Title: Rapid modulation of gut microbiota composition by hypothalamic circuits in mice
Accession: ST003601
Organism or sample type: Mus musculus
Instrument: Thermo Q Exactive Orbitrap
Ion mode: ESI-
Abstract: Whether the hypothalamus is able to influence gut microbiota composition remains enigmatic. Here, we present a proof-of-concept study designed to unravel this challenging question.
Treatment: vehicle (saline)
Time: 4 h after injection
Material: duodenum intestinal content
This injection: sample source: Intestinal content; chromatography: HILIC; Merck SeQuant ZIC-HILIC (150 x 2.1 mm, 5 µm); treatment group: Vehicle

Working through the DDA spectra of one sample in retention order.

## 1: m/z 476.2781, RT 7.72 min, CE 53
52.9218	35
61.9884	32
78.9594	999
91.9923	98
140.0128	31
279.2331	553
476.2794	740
Level 3: LPE 18:2 | C23H44NO7P | [M-H]-.
Peaks:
  m/z 78.9594 O3P-
  m/z 279.2331 C18H31O2-
  m/z 476.2794 C23H43NO7P- (precursor)

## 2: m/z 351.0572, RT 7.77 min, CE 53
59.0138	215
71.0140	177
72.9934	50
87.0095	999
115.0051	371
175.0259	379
Composition C12H15O12-; not identified further.
Peaks:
  m/z 59.0138 C2H3O2-
  m/z 71.0140 C3H3O2-
  m/z 72.9934 C2HO3-
  m/z 87.0095 C3H3O3-
  m/z 175.0259 C6H7O6-

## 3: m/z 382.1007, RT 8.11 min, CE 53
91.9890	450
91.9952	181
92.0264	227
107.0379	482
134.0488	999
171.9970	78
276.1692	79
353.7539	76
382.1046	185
Composition C14H16N5O8-; not identified further.
Candidates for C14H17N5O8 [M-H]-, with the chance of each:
  37% S-N6-succinyladenosine, O=C(O)CC(Nc1ncnc2c1ncn2C1OC(CO)C(O)C1O)C(=O)O
  63% other
Peaks:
  m/z 92.0264 C4H2N3-
  m/z 107.0379 C6H5NO-•
  m/z 134.0488 C7H6N2O-•
  m/z 382.1046 C14H16N5O8- (precursor)

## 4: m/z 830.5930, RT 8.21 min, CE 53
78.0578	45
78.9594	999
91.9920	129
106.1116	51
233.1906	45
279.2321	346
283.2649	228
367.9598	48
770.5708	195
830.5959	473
[M+HCOO]- of PC 18:0_18:2, C44H84NO8P (rule-based lipid annotation).
Peaks:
  m/z 78.9594 O3P-
  m/z 233.1906 C16H25O-
  m/z 283.2649 C18H35O2-
  m/z 770.5708 C43H81NO8P- (loss of C2H4O2)
  m/z 830.5959 C45H85NO10P- (precursor)

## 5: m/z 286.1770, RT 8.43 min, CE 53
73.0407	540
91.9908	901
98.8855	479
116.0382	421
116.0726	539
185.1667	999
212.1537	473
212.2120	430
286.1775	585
Ion C13H24N3O4-, likely [M-H]- of C13H25N3O4; structure open.
Candidates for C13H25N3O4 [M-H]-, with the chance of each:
  9% Gly-Ile-Val, CCC(C)C(NC(=O)CN)C(=O)NC(C(=O)O)C(C)C
  9% Gly-Leu-Val, CC(C)CC(NC(=O)CN)C(=O)NC(C(=O)O)C(C)C
  82% other
Peaks:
  m/z 73.0407 C2H5N2O-
  m/z 116.0382 C7H4N2-•
  m/z 116.0726 C5H10NO2-
  m/z 185.1667 C10H21N2O-
  m/z 286.1775 C13H24N3O4- (precursor)

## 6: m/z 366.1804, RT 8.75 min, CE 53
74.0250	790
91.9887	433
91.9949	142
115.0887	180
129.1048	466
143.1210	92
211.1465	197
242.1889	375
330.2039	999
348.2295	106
Ion C15H29ClN3O5-, likely [M+Cl]- of C15H29N3O5; structure open. This ion alone may not settle the call.
Peaks:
  m/z 74.0250 C2H4NO2-
  m/z 115.0887 C5H11N2O-
  m/z 330.2039 C15H28N3O5- (loss of HCl)

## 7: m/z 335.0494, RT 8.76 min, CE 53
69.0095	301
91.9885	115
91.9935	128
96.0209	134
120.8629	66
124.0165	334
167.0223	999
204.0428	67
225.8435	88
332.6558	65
Composition C10H7N8O6-; not identified further.
Peaks:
  m/z 69.0095 C2HN2O-
  m/z 96.0209 C3H2N3O-

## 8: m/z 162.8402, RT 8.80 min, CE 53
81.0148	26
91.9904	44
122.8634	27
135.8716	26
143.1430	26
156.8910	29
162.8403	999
Unknown.

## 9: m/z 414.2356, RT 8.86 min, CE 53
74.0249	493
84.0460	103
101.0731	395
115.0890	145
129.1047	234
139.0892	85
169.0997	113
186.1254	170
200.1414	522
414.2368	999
Ion C18H32N5O6-, likely [M-H]- of C18H33N5O6; structure open.
Candidates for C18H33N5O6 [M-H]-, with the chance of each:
  15% CCC(C)C(N)C(=O)NCC(=O)NC(C(=O)NC(C)C(=O)NCC(=O)O)C(C)C
  7% CC(NC(=O)C(N)C(C)C)C(=O)NC(C(=O)NC(C)C(=O)NCC(=O)O)C(C)C
  3% CC(C)CC(N)C(=O)NCC(=O)NC(C(=O)NC(C)C(=O)NCC(=O)O)C(C)C (in silico)
  75% other
Peaks:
  m/z 74.0249 C2H4NO2-
  m/z 84.0460 C4H6NO-
  m/z 101.0731 C4H9N2O-
  m/z 186.1254 C8H16N3O2-
  m/z 200.1414 C9H18N3O2-
  m/z 414.2368 C18H32N5O6- (precursor)

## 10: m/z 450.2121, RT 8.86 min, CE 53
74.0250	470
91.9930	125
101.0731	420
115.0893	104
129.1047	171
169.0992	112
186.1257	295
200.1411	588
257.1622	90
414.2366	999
Ion C18H33ClN5O6-, likely [M+Cl]- of C18H33N5O6; structure open.
Candidates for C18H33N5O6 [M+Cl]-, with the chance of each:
  10% CCC(C)C(N)C(=O)NCC(=O)NC(C(=O)NC(C)C(=O)NCC(=O)O)C(C)C
  8% CC(C)CC(N)C(=O)NCC(=O)NC(C(=O)NC(C)C(=O)NCC(=O)O)C(C)C (in silico)
  82% other
Peaks:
  m/z 74.0250 C2H4NO2-
  m/z 101.0731 C4H9N2O-
  m/z 169.0992 C8H13N2O2-
  m/z 186.1257 C8H16N3O2-
  m/z 200.1411 C9H18N3O2-
  m/z 257.1622 C11H21N4O3-
  m/z 414.2366 C18H32N5O6- (loss of HCl)

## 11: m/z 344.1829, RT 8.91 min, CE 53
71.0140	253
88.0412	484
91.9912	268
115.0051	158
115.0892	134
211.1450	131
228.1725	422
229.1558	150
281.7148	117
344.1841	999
Ion C15H26N3O6-, likely [M-H]- of C15H27N3O6; structure open.
Candidates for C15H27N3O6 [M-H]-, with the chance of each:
  7% Leu-Val-Asp, CC(C)CC(N)C(=O)NC(C(=O)NC(CC(=O)O)C(=O)O)C(C)C
  6% Ile-Val-Asp, CCC(C)C(N)C(=O)NC(C(=O)NC(CC(=O)O)C(=O)O)C(C)C
  3% Val-Leu-Asp, CC(C)CC(NC(=O)C(N)C(C)C)C(=O)NC(CC(=O)O)C(=O)O
  3% Val-Ile-Asp, CCC(C)C(NC(=O)C(N)C(C)C)C(=O)NC(CC(=O)O)C(=O)O
  81% other
Peaks:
  m/z 71.0140 C3H3O2-
  m/z 88.0412 C3H6NO2-
  m/z 211.1450 C11H19N2O2-
  m/z 228.1725 C11H22N3O2-
  m/z 229.1558 C11H21N2O3-
  m/z 344.1841 C15H26N3O6- (precursor)

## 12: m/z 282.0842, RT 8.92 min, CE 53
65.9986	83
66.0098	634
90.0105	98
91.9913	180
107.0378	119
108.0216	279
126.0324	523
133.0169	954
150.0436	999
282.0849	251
Level 2: Guanosine | C10H13N5O5 | [M-H]- | c1(=O)nc(N)[nH]c2c1ncn2C1OC(CO)C(O)C1O.
Peaks:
  m/z 65.9986 C3NO-
  m/z 90.0105 C4N3-
  m/z 107.0378 C6H5NO-•
  m/z 108.0216 C6H4O2-•
  m/z 126.0324 C6H6O3-•
  m/z 150.0436 C7H6N2O2-•
  m/z 282.0849 C10H12N5O5- (precursor)

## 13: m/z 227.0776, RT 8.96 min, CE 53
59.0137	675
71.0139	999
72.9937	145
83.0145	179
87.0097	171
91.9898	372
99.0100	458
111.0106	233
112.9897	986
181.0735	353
Composition C7H15O8-; not identified further.
Peaks:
  m/z 59.0137 C2H3O2-
  m/z 71.0139 C3H3O2-
  m/z 72.9937 C2HO3-
  m/z 83.0145 C4H3O2-
  m/z 87.0097 C3H3O3-

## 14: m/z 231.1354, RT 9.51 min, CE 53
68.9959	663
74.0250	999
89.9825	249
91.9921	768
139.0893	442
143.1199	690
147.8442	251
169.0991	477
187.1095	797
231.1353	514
Ion C10H19N2O4-, likely [M-H]- of C10H20N2O4; structure open.
Peaks:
  m/z 74.0250 C2H4NO2-
  m/z 89.9825 CNO4-
  m/z 143.1199 C7H15N2O- (loss of C3H4O3)
  m/z 169.0991 C8H13N2O2- (loss of C2H6O2)
  m/z 187.1095 C8H15N2O3- (loss of C2H4O)
  m/z 231.1353 C10H19N2O4- (precursor)

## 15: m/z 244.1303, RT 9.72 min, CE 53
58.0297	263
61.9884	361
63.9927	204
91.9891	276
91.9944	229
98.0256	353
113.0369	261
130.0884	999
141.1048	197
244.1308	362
Composition C10H18N3O4-; not identified further.
Peaks:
  m/z 58.0297 C2H4NO-
  m/z 98.0256 C4H4NO2-
  m/z 130.0884 C6H12NO2-
  m/z 244.1308 C10H18N3O4- (precursor)

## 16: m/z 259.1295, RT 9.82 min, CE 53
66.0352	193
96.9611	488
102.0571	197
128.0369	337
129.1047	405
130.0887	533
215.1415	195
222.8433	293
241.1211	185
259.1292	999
No annotation.

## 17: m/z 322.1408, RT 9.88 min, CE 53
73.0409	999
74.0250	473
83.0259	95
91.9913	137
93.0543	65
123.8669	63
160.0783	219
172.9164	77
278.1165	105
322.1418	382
Ion C15H20N3O5-, likely [M-H]- of C15H21N3O5; structure open.
Candidates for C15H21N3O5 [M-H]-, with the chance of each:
  17% Thr-Phe-Gly, CC(O)C(N)C(=O)NC(Cc1ccccc1)C(=O)NCC(=O)O
  14% Gly-Phe-Thr, CC(O)C(NC(=O)C(Cc1ccccc1)NC(=O)CN)C(=O)O
  69% other
Peaks:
  m/z 73.0409 C2H5N2O-
  m/z 74.0250 C2H4NO2-
  m/z 83.0259 C3H3N2O-
  m/z 322.1418 C15H20N3O5- (precursor)

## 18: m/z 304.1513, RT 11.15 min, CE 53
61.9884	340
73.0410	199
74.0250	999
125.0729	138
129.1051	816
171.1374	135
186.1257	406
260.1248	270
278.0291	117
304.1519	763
Composition C12H22N3O6-; not identified further.
Peaks:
  m/z 73.0410 C2H5N2O-
  m/z 74.0250 C2H4NO2-
  m/z 125.0729 C6H9N2O-
  m/z 186.1257 C8H16N3O2-
  m/z 260.1248 C10H18N3O5- (loss of C2H4O)
  m/z 304.1519 C12H22N3O6- (precursor)

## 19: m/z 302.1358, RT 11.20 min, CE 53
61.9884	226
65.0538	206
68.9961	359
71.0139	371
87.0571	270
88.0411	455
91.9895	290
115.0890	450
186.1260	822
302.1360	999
Composition C12H20N3O6-; not identified further.
Peaks:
  m/z 71.0139 C3H3O2-
  m/z 87.0571 C3H7N2O-
  m/z 88.0411 C3H6NO2-
  m/z 302.1360 C12H20N3O6- (precursor)

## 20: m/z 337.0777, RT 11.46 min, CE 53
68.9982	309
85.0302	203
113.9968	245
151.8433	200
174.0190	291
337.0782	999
ascorbyl glucoside, O=C1OC(C(O)CO)C(O)=C1OC1OC(CO)C(O)C(O)C1O or a close isomer (C12H18O11, [M-H]-).
Candidates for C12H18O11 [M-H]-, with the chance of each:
  48% ascorbyl glucoside, O=C1OC(C(O)CO)C(O)=C1OC1OC(CO)C(O)C(O)C1O
  16% O=C1OC(C(O)CO)C(O)=C1OC1C(CO)OC(O)C(O)C1O
  14% CC1OC(OOC2=C(O)C(C(O)CO)OC2=O)C(O)C(O)C1O
  22% other
Peaks:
  m/z 68.9982 C3HO2-
  m/z 85.0302 C4H5O2-
  m/z 113.9968 C4H2O4-•
  m/z 337.0782 C12H17O11- (precursor)
